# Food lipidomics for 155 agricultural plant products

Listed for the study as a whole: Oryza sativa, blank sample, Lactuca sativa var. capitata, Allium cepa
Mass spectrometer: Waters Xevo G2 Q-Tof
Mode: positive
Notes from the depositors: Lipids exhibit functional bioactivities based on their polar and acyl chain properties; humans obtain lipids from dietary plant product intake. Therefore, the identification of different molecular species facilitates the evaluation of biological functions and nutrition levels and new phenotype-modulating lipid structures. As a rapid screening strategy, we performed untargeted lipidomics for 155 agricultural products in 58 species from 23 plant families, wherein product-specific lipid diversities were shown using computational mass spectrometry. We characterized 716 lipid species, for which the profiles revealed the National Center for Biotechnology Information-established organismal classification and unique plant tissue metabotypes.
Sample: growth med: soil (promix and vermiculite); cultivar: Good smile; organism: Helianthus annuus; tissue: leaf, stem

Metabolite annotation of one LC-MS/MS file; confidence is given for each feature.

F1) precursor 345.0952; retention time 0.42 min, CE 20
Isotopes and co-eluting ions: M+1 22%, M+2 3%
133.0652 11 C9H9O+
135.0447 9 C8H7O2+
154.9989 19
182.9927 35
228.0759 4
287.0549 11 C15H11O6+
312.0623 24 C17H12O6+•
313.0697 5 C17H13O6+
315.0492 100 C16H11O7+
316.0520 21
330.0754 15 C17H14O7+•
331.0750 4
345.0936 24 C18H17O7+ (precursor)
-> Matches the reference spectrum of Nevadensin. Formula C18H16O7, ion [M+H]+, structure COc1ccc(-c2cc(=O)c3c(O)c(OC)c(O)c(OC)c3o2)cc1.

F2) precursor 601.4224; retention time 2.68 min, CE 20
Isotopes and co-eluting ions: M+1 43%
105.0714 16
107.0874 25
119.0864 27 C9H11+
121.1027 22
131.0861 16 C10H11+
133.1035 28
145.1024 34
147.1186 17
157.1012 33 C12H13+
159.1180 31 C12H15+
165.0915 37 C10H13O2+
171.1174 27 C13H15+
173.1335 18 C13H17+
183.1186 17
185.1341 13
197.1322 19 C15H17+
203.1433 22 C14H19O+
209.1342 13
211.1496 12 C16H19+
221.1529 100 C14H21O2+
222.1586 16
601.4205 26 C40H57O4+ (precursor)
-> Composition C40H57O4+; not identified further. Estimated probability 1.00.

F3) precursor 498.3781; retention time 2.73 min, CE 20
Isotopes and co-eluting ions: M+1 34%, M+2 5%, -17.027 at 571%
109.1032 9
111.1204 6
121.0671 21
135.1095 3
147.0470 9
149.0262 4
149.0601 95 C9H9O2+
150.0646 14
153.0455 29
153.0577 61 C11H7N+•
181.0475 3
181.0870 100 C10H13O3+
182.0923 23
199.0918 18
199.1048 5
200.0976 4
-> Composition C28H52NO6+; not identified further. Estimated probability 0.98.

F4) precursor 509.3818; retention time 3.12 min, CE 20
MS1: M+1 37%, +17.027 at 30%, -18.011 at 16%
121.0642 28 C8H9O+
121.1032 4
135.0829 4
149.0607 100 C9H9O2+
150.0678 7
153.0547 66 C8H9O3+
154.0583 5
163.0766 3
181.0870 85 C10H13O3+
182.0873 11
199.0955 27 C10H15O4+
-> C30H53O6+; most likely C30H52O6 as [M+H]+. No structure assigned. Likely class: Fatty Acyls. Estimated probability 0.99.
Possible structures for C30H52O6 [M+H]+ (probability): 0.12 CCCCCCCCCCCCCCCCCC(O)CC(=O)OCCCc1cc(O)c(O)c(OC)c1 (in silico); 0.05 CCCCCCCC(C)CCCCCCCCC(O)CC(=O)OCCCc1cc(O)c(O)c(OC)c1 (in silico); 0.83 none of these

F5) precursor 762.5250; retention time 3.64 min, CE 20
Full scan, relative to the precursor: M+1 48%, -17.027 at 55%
573.4861 100 C37H65O4+
574.4911 42
575.4913 7
-> phosphatidylglycerol (or its isomer BMP); PG 34:3; C40H73O10P; [M+NH4]+.

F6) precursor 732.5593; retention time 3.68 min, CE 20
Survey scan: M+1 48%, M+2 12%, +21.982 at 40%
133.1019 5 C10H13+
245.2229 5
262.2408 8
262.2567 28
263.2308 4
263.2508 16
272.2609 10
280.2566 24
280.2709 20
298.2707 19
298.2849 7
516.4604 7 C30H62NO5+
534.4645 14 C34H62O4+•
534.4863 15 C34H64NO3+
535.4997 5
552.4974 100 C34H66NO4+
553.4984 49
554.5103 6 C34H68NO4+
570.5081 97 C34H68NO5+
571.5092 35
572.5046 8 C37H66NO3+
572.5289 4 C34H70NO5+
-> C40H78NO10+; most likely C40H77NO10 as [M+H]+. No structure assigned. Estimated probability 0.93.

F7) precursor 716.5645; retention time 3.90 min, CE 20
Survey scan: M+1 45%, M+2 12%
121.1011 4
135.1165 5 C10H15+
264.2696 8 C18H34N+
272.2590 11 C16H34NO2+
282.2796 17 C18H36NO+
518.4749 6 C30H64NO5+
519.4987 4
536.5015 100 C34H66NO3+
537.5056 36
538.5004 7 C37H64NO+
554.5134 55 C34H68NO4+
555.5126 18 C38H67O2+
556.5222 3
-> Composition C40H78NO9+; not identified further. Estimated probability 0.99.

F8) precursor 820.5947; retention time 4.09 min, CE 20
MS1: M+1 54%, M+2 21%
123.1118 13
135.1172 10 C10H15+
145.0589 9
149.1268 22
261.2127 9
261.2236 15
289.2509 11 C20H33O+
335.2556 100 C21H35O3+
336.2558 23 C20H34NO3+
337.2748 14 C21H37O3+
363.2865 53
363.3019 18
364.2948 18 C23H40O3+•
365.2916 9 C19H41O6+
532.4894 9 C38H62N+
623.4971 16
641.4758 34 C40H65O6+
641.5152 92 C41H69O5+
641.5681 12
642.5004 12 C44H66O3+•
642.5260 21
643.5208 11 C40H69NO5+•
-> The ion is best explained as C47H82NO10+.
